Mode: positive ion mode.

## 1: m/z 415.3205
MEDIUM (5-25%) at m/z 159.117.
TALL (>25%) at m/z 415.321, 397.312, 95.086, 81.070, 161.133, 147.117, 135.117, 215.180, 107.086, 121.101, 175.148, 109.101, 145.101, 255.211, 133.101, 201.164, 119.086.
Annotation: Ion formula C27H43O3+; adduct and structure open. Class: Steroids and steroid derivatives. Estimated probability 1.00. Eluted at 305 s.
Annotated peaks: 81.070: C6H9+; 95.086: C7H11+; 107.086: C8H11+; 109.101: C8H13+; 119.086: C9H11+; 121.101: C9H13+; 133.101: C10H13+; 135.117: C10H15+; 145.101: C11H13+; 147.117: C11H15+; 159.117: C12H15+; 161.133: C12H17+; 175.148: C13H19+; 201.164: C15H21+; 215.180: C16H23+; 255.211: C19H27+; 397.312: C27H41O2+ loss of H2O; 415.321: C27H43O3+ precursor

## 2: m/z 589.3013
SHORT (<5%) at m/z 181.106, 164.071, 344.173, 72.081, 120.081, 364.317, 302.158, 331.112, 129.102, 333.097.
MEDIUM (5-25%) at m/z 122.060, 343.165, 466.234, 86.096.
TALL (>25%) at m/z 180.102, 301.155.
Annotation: Ion C33H41N4O6+, likely [M+H]+ of C33H40N4O6; structure open. Class: Tetrapyrroles and derivatives. Estimated probability 0.96. Eluted at 306 s.
Annotated peaks: 86.096: C5H12N+; 122.060: C7H8NO+; 180.102: C10H14NO2+; 301.155: C17H21N2O3+; 343.165: C19H23N2O4+; 466.234: C26H32N3O5+
Chance of each structure for C33H40N4O6 [M+H]+: C=CC1=C(C)C(Cc2[nH]c(Cc3[nH]c(CC4NC(=O)C(C)=C4C=C)c(C)c3CCC(=O)O)c(CCC(=O)O)c2C)NC1=O 23%; CCC1=C(C)C(=O)NC1=Cc1[nH]c(Cc2[nH]c(C=C3NC(=O)C(C)=C3CC)c(C)c2CCC(=O)O)c(CCC(=O)O)c1C 3%; C=CC1=C(C)C(Cc2[nH]c(Cc3[nH]c(CC4NC(=O)C(C=C)=C4C)c(C)c3CCC(=O)O)c(CCC(=O)O)c2C)NC1=O (in silico) 3%; other 71%

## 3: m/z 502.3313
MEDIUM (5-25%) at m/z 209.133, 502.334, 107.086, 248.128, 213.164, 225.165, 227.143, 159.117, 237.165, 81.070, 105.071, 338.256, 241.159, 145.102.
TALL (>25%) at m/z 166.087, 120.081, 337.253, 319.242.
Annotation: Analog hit: Phe-DCA | CC(CCC(=O)NC(Cc1ccccc1)C(=O)O)C1CCC2C3CCC4CC(O)CCC4(C)C3CC(O)C12C | [M+H-2H2O]+ | delta -2.0157 | -H2. That gives C33H44NO3+. The link is tentative. Eluted at 319 s.
Annotated peaks: 81.070: C6H9+; 105.071: C8H9+; 107.086: C8H11+; 120.081: C8H10N+; 145.102: C11H13+; 159.117: C12H15+; 166.087: C9H12NO2+; 209.133: C16H17+; 213.164: C16H21+; 225.165: C17H21+; 227.143: C16H19O+; 237.165: C18H21+; 241.159: C17H21O+; 248.128: C14H18NO3+; 319.242: C24H31+; 337.253: C24H33O+; 502.334: C33H44NO3+ precursor

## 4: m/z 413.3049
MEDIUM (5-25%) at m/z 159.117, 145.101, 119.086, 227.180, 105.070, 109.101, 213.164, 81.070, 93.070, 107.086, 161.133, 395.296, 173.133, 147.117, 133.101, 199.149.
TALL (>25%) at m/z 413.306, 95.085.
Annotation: Ion formula C27H41O3+; adduct and structure open. Class: Steroids and steroid derivatives. Estimated probability 1.00. Eluted at 303 s.
Annotated peaks: 81.070: C6H9+; 93.070: C7H9+; 95.085: C7H11+; 105.070: C8H9+; 107.086: C8H11+; 109.101: C8H13+; 119.086: C9H11+; 133.101: C10H13+; 145.101: C11H13+; 147.117: C11H15+; 159.117: C12H15+; 161.133: C12H17+; 173.133: C13H17+; 199.149: C15H19+; 213.164: C16H21+; 227.180: C17H23+; 395.296: C27H39O2+ loss of H2O; 413.306: C27H41O3+ precursor

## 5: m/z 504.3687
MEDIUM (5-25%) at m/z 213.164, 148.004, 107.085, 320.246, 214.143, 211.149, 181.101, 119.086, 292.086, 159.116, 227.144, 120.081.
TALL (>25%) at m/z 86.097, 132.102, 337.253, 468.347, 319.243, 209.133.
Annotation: Ion formula C30H50NO5+; adduct and structure open. Class: Steroids and steroid derivatives. Estimated probability 1.00. Eluted at 313 s.
Annotated peaks: 86.097: C5H12N+; 107.085: C8H11+; 119.086: C9H11+; 120.081: C8H10N+; 132.102: C6H14NO2+; 159.116: C12H15+; 181.101: C14H13+; 209.133: C16H17+; 213.164: C16H21+; 214.143: C11H20NO3+; 227.144: C16H19O+; 468.347: C30H46NO3+ loss of 2 H2O

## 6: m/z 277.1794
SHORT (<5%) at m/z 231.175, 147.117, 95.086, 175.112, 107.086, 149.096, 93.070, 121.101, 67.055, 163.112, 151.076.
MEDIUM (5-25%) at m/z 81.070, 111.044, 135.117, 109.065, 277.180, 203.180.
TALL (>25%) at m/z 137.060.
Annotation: Ion formula C17H25O3+; adduct and structure open. Estimated probability 1.00. Eluted at 302 s.
Annotated peaks: 81.070: C6H9+; 93.070: C7H9+; 95.086: C7H11+; 107.086: C8H11+; 109.065: C7H9O+; 111.044: C6H7O2+; 135.117: C10H15+; 137.060: C8H9O2+; 147.117: C11H15+; 149.096: C10H13O+; 175.112: C12H15O+; 203.180: C15H23+ loss of C2H2O3; 231.175: C16H23O+ loss of CH2O2; 277.180: C17H25O3+ precursor

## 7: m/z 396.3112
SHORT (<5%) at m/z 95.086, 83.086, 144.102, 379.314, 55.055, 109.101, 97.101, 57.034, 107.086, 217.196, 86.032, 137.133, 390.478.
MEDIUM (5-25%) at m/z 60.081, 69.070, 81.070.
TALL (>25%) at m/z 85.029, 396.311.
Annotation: Ion formula C23H42NO4+; adduct and structure open. Class: Fatty Acyls. Estimated probability 1.00. Eluted at 346 s.
Annotated peaks: 60.081: C3H10N+; 69.070: C5H9+; 81.070: C6H9+; 83.086: C6H11+; 85.029: C4H5O2+; 95.086: C7H11+; 144.102: C7H14NO2+; 396.311: C23H42NO4+ precursor

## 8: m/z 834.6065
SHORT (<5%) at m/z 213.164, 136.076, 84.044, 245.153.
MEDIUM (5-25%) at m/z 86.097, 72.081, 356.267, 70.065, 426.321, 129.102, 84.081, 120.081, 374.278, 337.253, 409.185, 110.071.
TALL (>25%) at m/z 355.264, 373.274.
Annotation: Ion formula C48H84NO10+; adduct and structure open. This ion alone may not settle the call. Estimated probability 0.91. Eluted at 297 s.
Annotated peaks: 70.065: C4H8N+; 72.081: C4H10N+; 84.044: C4H6NO+; 84.081: C5H10N+; 86.097: C5H12N+; 120.081: C8H10N+; 136.076: C8H10NO+; 213.164: C16H21+; 337.253: C24H33O+; 355.264: C24H35O2+; 373.274: C24H37O3+; 409.185: C21H29O8+; 426.321: C24H44NO5+

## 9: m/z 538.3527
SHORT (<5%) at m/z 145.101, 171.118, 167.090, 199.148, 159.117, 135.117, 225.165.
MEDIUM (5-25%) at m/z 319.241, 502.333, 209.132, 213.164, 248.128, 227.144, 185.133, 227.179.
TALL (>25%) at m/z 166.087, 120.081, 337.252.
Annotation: Ion formula C33H48NO5+; adduct and structure open. Class: Steroids and steroid derivatives. Estimated probability 1.00. Eluted at 320 s.
Annotated peaks: 120.081: C8H10N+; 145.101: C11H13+; 166.087: C9H12NO2+; 171.118: C13H15+; 185.133: C14H17+; 199.148: C15H19+; 209.132: C16H17+; 213.164: C16H21+; 227.144: C16H19O+; 227.179: C17H23+; 248.128: C14H18NO3+; 319.241: C24H31+; 337.252: C24H33O+; 502.333: C33H44NO3+ loss of 2 H2O
Chance of each structure: Phe-CA, CC(CCC(=O)NC(Cc1ccccc1)C(=O)O)C1CCC2C3C(O)CC4CC(O)CCC4(C)C3CC(O)C12C as [M+H-H2O]+ 30%; 7-oxophenylalaninolithocholic acid, CC(CCC(=O)NC(Cc1ccccc1)C(=O)O)C1CCC2C3C(=O)CC4CC(O)CCC4(C)C3CCC12C as [M+H]+ 7%; CC(CCC(=O)NC(Cc1ccccc1)C(=O)O)C1CCC2=C3CCC4CC(O)CCC4(C)C3CC(O)C21C as [M+H]+ (in silico) 4%; other 59%

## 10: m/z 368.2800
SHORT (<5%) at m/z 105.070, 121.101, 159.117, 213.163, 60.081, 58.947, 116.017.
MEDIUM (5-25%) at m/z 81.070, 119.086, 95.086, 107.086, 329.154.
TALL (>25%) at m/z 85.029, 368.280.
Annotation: Ion formula C21H38NO4+; adduct and structure open. Class: Fatty Acyls. Estimated probability 1.00. Eluted at 315 s.
Annotated peaks: 60.081: C3H10N+; 81.070: C6H9+; 85.029: C4H5O2+; 95.086: C7H11+; 105.070: C8H9+; 107.086: C8H11+; 119.086: C9H11+; 121.101: C9H13+; 159.117: C12H15+; 368.280: C21H38NO4+ precursor

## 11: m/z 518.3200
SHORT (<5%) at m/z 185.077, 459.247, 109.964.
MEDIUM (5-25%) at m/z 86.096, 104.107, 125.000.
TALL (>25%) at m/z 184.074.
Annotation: Ion formula C24H50NNaO7P+; adduct and structure open. Class: Glycerophospholipids. This ion alone may not settle the call. Estimated probability 0.95. Eluted at 337 s.
Annotated peaks: 86.096: C5H12N+; 104.107: C5H14NO+

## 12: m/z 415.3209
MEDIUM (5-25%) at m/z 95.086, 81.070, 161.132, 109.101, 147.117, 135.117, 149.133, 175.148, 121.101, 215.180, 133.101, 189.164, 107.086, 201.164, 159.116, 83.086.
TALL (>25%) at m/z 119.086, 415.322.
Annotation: Ion formula C27H43O3+; adduct and structure open. Class: Steroids and steroid derivatives. Estimated probability 1.00. Eluted at 339 s.
Annotated peaks: 81.070: C6H9+; 83.086: C6H11+; 95.086: C7H11+; 107.086: C8H11+; 109.101: C8H13+; 119.086: C9H11+; 121.101: C9H13+; 133.101: C10H13+; 135.117: C10H15+; 147.117: C11H15+; 149.133: C11H17+; 159.116: C12H15+; 161.132: C12H17+; 175.148: C13H19+; 189.164: C14H21+; 201.164: C15H21+; 215.180: C16H23+; 415.322: C27H43O3+ precursor

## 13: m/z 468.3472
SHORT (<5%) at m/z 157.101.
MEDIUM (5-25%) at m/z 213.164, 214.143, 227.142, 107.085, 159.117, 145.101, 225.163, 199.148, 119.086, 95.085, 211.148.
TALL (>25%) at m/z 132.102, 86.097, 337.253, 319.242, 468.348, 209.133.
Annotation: Level 3: related to the [M+H-2H2O]+ ion of Ile-DCA, CCC(C)C(NC(=O)CCC(C)C1CCC2C3CCC4CC(O)CCC4(C)C3CC(O)C12C)C(=O)O, with -H2 (-2.0157 Da). Ion formula C30H46NO3+. Treat the relationship as a lead only. Eluted at 313 s.
Annotated peaks: 86.097: C5H12N+; 95.085: C7H11+; 107.085: C8H11+; 119.086: C9H11+; 132.102: C6H14NO2+; 145.101: C11H13+; 157.101: C12H13+; 159.117: C12H15+; 199.148: C15H19+; 209.133: C16H17+; 211.148: C16H19+; 213.164: C16H21+; 214.143: C11H20NO3+; 227.142: C16H19O+; 319.242: C24H31+; 337.253: C24H33O+; 468.348: C30H46NO3+ precursor

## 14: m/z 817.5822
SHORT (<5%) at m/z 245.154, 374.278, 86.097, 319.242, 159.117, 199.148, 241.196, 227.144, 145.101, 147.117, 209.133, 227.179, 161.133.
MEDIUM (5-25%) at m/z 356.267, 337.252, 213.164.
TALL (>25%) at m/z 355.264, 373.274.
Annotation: Ion formula C48H81O10+; adduct and structure open. Class: Steroids and steroid derivatives. Estimated probability 1.00. Eluted at 301 s.
Annotated peaks: 213.164: C16H21+; 245.154: C16H21O2+; 319.242: C24H31+; 337.252: C24H33O+; 355.264: C24H35O2+; 373.274: C24H37O3+
Chance of each structure for C24H40O5 [2M+H]+: Muricholic acid, CC(CCC(=O)O)C1CCC2C3C(O)C(O)C4CC(O)CCC4(C)C3CCC12C 30%; other 70%

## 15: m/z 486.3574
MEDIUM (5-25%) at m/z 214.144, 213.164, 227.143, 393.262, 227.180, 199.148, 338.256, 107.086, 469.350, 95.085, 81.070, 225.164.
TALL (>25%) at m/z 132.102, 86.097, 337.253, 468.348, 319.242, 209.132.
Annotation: Ion formula C30H48NO4+; adduct and structure open. Class: Steroids and steroid derivatives. Estimated probability 1.00. Eluted at 313 s.
Annotated peaks: 81.070: C6H9+; 86.097: C5H12N+; 95.085: C7H11+; 107.086: C8H11+; 132.102: C6H14NO2+; 199.148: C15H19+; 209.132: C16H17+; 213.164: C16H21+; 214.144: C11H20NO3+; 225.164: C17H21+; 227.143: C16H19O+; 227.180: C17H23+; 337.253: C24H33O+; 468.348: C30H46NO3+ loss of H2O

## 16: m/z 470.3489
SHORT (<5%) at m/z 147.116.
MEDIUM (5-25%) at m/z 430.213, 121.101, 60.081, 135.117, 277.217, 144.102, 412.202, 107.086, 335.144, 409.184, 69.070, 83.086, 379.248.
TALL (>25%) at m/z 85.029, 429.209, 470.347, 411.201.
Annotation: CAR 19:2;O2, C26H47NO6, [M+H]+; acylcarnitine by its class-specific fragments. Eluted at 346 s.
Annotated peaks: 60.081: C3H10N+; 69.070: C5H9+; 83.086: C6H11+; 85.029: C4H5O2+; 107.086: C8H11+; 121.101: C9H13+; 135.117: C10H15+; 144.102: C7H14NO2+; 147.116: C11H15+; 277.217: C18H29O2+; 470.347: C26H48NO6+ precursor

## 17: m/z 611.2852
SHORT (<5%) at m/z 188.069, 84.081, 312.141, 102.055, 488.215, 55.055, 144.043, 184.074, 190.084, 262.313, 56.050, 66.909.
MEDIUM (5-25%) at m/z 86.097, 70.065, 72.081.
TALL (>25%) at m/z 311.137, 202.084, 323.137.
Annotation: Ion C33H40N4NaO6+, likely [M+Na]+ of C33H40N4O6; structure open. Class: Tetrapyrroles and derivatives. Estimated probability 0.93. Eluted at 306 s.
Annotated peaks: 70.065: C4H8N+; 72.081: C4H10N+; 84.081: C5H10N+; 86.097: C5H12N+; 102.055: C4H8NO2+; 188.069: C9H11NNaO2+; 202.084: C10H13NNaO2+; 311.137: C16H20N2NaO3+
Chance of each structure for C33H40N4O6 [M+Na]+: C=CC1=C(C)C(Cc2[nH]c(Cc3[nH]c(CC4NC(=O)C(C)=C4C=C)c(C)c3CCC(=O)O)c(CCC(=O)O)c2C)NC1=O 48%; C=CC1=C(C)C(Cc2[nH]c(Cc3[nH]c(CC4NC(=O)C(C=C)=C4C)c(C)c3CCC(=O)O)c(CCC(=O)O)c2C)NC1=O (in silico) 7%; other 45%

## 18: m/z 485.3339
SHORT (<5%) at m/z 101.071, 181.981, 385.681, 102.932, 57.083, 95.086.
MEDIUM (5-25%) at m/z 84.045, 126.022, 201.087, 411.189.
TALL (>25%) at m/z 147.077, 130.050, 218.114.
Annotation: Ion C24H45N4O6+, likely [M+H]+ of C24H44N4O6; structure open. Class: Carboxylic acids and derivatives. Estimated probability 0.94. Eluted at 345 s.
Annotated peaks: 84.045: C4H6NO+; 101.071: C4H9N2O+; 130.050: C5H8NO3+; 147.077: C5H11N2O3+; 201.087: C8H13N2O4+; 218.114: C8H16N3O4+
Chance of each structure for C24H44N4O6 [M+H]+: CCCCCCCCCCCCCC(=O)NCC(=O)NC(C)C(=O)NC(CCC(N)=O)C(=O)O 49%; other 51%

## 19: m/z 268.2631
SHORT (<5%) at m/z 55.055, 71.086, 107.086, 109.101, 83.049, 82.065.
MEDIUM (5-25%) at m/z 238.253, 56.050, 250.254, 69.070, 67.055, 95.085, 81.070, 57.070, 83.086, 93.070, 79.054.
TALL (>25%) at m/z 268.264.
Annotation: Ion formula C17H34NO+; adduct and structure open. Estimated probability 1.00. Eluted at 330 s.
Annotated peaks: 55.055: C4H7+; 56.050: C3H6N+; 57.070: C4H9+; 67.055: C5H7+; 69.070: C5H9+; 71.086: C5H11+; 79.054: C6H7+; 81.070: C6H9+; 82.065: C5H8N+; 83.049: C5H7O+; 83.086: C6H11+; 93.070: C7H9+; 95.085: C7H11+; 107.086: C8H11+; 109.101: C8H13+; 238.253: C16H32N+ loss of CH2O; 250.254: C17H32N+ loss of H2O; 268.264: C17H34NO+ precursor

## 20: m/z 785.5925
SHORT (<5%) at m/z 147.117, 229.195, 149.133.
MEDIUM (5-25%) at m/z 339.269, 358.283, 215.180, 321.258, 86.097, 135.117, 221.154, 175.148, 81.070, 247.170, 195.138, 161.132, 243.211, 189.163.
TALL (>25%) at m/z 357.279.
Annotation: Ion formula C48H81O8+; adduct and structure open. Class: Steroids and steroid derivatives. Estimated probability 1.00. Eluted at 345 s.
Annotated peaks: 81.070: C6H9+; 135.117: C10H15+; 147.117: C11H15+; 149.133: C11H17+; 161.132: C12H17+; 175.148: C13H19+; 189.163: C14H21+; 195.138: C12H19O2+; 215.180: C16H23+; 221.154: C14H21O2+; 229.195: C17H25+; 243.211: C18H27+; 247.170: C16H23O2+; 321.258: C24H33+; 339.269: C24H35O+; 357.279: C24H37O2+
Chance of each structure for C24H40O4 [2M+H]+: Deoxycholic acid, CC(CCC(=O)O)C1CCC2C3CCC4CC(O)CCC4(C)C3CC(O)C12C 30%; ChenoDeoxyCholic acid, CC(CCC(=O)O)C1CCC2C3C(O)CC4CC(O)CCC4(C)C3CCC12C 13%; Hyodeoxycholic acid, CC(CCC(=O)O)C1CCC2C3CC(O)C4CC(O)CCC4(C)C3CCC12C 5%; CC(CCC(=O)O)C1CCC2C3CCC4CC(O)CCC4(C)C3C(O)CC12C 4%; 1beta,3alpha-Dihydroxy-5beta-cholan-24-oic Acid, CC(CCC(=O)O)C1CCC2C3CCC4CC(O)CC(O)C4(C)C3CCC12C 3%; other 45%

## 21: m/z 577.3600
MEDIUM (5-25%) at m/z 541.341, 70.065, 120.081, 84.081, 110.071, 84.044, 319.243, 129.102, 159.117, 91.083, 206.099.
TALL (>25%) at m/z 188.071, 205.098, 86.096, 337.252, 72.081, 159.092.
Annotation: [M+H-H2O]+ of C35H50N2O6: Trp-CA, CC(CCC(=O)NC(Cc1c[nH]c2ccccc12)C(=O)O)C1CCC2C3C(O)CC4CC(O)CCC4(C)C3CC(O)C12C, or an isomer much like it. Class: Steroids and steroid derivatives. Estimated probability 0.91. Eluted at 314 s.
Annotated peaks: 70.065: C4H8N+; 72.081: C4H10N+; 84.044: C4H6NO+; 84.081: C5H10N+; 86.096: C5H12N+; 120.081: C8H10N+; 129.102: C6H13N2O+; 159.092: C10H11N2+; 159.117: C12H15+; 188.071: C11H10NO2+; 205.098: C11H13N2O2+; 319.243: C24H31+; 337.252: C24H33O+; 541.341: C35H45N2O3+ loss of 2 H2O
Chance of each structure: Trp-CA, CC(CCC(=O)NC(Cc1c[nH]c2ccccc12)C(=O)O)C1CCC2C3C(O)CC4CC(O)CCC4(C)C3CC(O)C12C as [M+H-H2O]+ 25%; CC(CCC(=O)NC(Cc1c[nH]c2ccccc12)C(=O)O)C1CCC2C3C(=O)CC4CC(O)CCC4(C)C3CCC12C as [M+H]+ 10%; CC(CCC(=O)NC(Cc1c[nH]c2ccccc12)C(=O)O)C1CCC2C3CCC4CC(=O)CCC4(C)C3CC(O)C12C as [M+H]+ (in silico) 3%; other 62%

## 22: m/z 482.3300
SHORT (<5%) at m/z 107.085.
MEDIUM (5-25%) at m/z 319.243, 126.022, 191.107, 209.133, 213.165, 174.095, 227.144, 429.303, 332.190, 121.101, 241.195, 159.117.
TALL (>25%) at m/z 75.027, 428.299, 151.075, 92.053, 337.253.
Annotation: Ion C27H48NO4S+, likely [M+H]+ of C27H47NO4S; structure open. Class: Steroids and steroid derivatives. Estimated probability 0.95. Eluted at 307 s.
Annotated peaks: 75.027: C3H7S+; 92.053: C3H10NS+; 107.085: C8H11+; 121.101: C9H13+; 126.022: C2H8NO3S+; 151.075: C9H11O2+; 159.117: C12H15+; 174.095: C8H16NOS+; 191.107: C12H15O2+; 209.133: C16H17+; 213.165: C16H21+; 241.195: C18H25+; 319.243: C24H31+; 332.190: C16H30NO4S+; 337.253: C24H33O+; 428.299: C27H42NOS+ loss of 3 H2O
Chance of each structure for C27H47NO4S [M+H]+: CSCCNC(=O)CCC(C)C1CCC2C3C(O)CC4CC(O)CCC4(C)C3CC(O)C12C 52%; CSCCNC(=O)CCC(C)C1CCC2C3C(O)C(O)C4CC(O)CCC4(C)C3CCC12C 23%; other 25%

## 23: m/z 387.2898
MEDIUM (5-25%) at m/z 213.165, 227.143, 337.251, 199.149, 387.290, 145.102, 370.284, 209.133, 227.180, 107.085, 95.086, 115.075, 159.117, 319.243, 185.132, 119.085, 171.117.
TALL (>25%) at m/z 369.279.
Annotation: Ion formula C25H39O3+; adduct and structure open. Class: Steroids and steroid derivatives. Estimated probability 1.00. Eluted at 342 s.
Annotated peaks: 95.086: C7H11+; 107.085: C8H11+; 115.075: C6H11O2+; 119.085: C9H11+; 145.102: C11H13+; 159.117: C12H15+; 171.117: C13H15+; 185.132: C14H17+; 199.149: C15H19+; 209.133: C16H17+; 227.143: C16H19O+; 227.180: C17H23+; 319.243: C24H31+ loss of CH8O3; 369.279: C25H37O2+ loss of H2O; 387.290: C25H39O3+ precursor

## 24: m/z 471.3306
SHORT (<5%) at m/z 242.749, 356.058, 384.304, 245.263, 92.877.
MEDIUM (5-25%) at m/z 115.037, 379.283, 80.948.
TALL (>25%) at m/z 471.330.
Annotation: Ion C24H48NaO7+, likely [M+Na]+ of C24H48O7; structure open. Estimated probability 0.92. Eluted at 320 s.
Annotated peaks: 115.037: C3H8NaO3+; 471.330: C24H48NaO7+ precursor

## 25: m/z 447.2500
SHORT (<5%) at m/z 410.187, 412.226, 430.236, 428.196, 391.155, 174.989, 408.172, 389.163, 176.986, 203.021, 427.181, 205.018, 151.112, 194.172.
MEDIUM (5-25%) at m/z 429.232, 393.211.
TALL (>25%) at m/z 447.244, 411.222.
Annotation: Not annotated. Eluted at 298 s.

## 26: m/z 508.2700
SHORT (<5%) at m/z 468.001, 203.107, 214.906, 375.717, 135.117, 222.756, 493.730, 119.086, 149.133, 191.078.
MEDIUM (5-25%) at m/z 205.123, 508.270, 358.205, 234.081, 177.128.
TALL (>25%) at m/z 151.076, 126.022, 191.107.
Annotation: Not annotated. Eluted at 337 s.

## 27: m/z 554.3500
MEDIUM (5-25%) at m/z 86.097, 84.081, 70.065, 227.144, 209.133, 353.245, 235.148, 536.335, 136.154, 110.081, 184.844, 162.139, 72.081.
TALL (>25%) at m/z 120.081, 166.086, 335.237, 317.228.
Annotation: Level 4: C33H47NO6 | [M+H]+. Eluted at 303 s.
Annotated peaks: 70.065: C4H8N+; 72.081: C4H10N+; 84.081: C5H10N+; 86.097: C5H12N+; 120.081: C8H10N+; 166.086: C9H12NO2+; 209.133: C16H17+; 227.144: C16H19O+; 235.148: C18H19+; 317.228: C24H29+; 335.237: C24H31O+; 536.335: C33H46NO5+ loss of H2O

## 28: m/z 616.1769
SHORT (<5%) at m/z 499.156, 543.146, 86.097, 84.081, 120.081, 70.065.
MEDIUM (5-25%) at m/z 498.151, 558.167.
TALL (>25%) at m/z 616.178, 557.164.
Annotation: Unknown. Eluted at 324 s.

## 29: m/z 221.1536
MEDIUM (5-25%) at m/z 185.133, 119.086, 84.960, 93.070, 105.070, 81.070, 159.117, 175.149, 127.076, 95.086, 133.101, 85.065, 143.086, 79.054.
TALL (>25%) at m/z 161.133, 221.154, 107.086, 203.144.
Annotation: Ion formula C14H21O2+; adduct and structure open. Estimated probability 1.00. Eluted at 308 s.
Annotated peaks: 79.054: C6H7+; 81.070: C6H9+; 85.065: C5H9O+; 93.070: C7H9+; 95.086: C7H11+; 105.070: C8H9+; 107.086: C8H11+; 119.086: C9H11+; 127.076: C7H11O2+ loss of C7H10; 133.101: C10H13+ loss of C4H8O2; 143.086: C11H11+ loss of C3H10O2; 159.117: C12H15+ loss of C2H6O2; 161.133: C12H17+ loss of C2H4O2; 175.149: C13H19+ loss of CH2O2; 185.133: C14H17+ loss of 2 H2O; 203.144: C14H19O+ loss of H2O; 221.154: C14H21O2+ precursor

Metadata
Organism: Mus musculus
Instrument: Q Exactive
This injection: extract: methanol-water (1:1); method: reverse phase C18, positive ESI, Q Exactive
Title: ABX 3D Mouse Plates 1-16
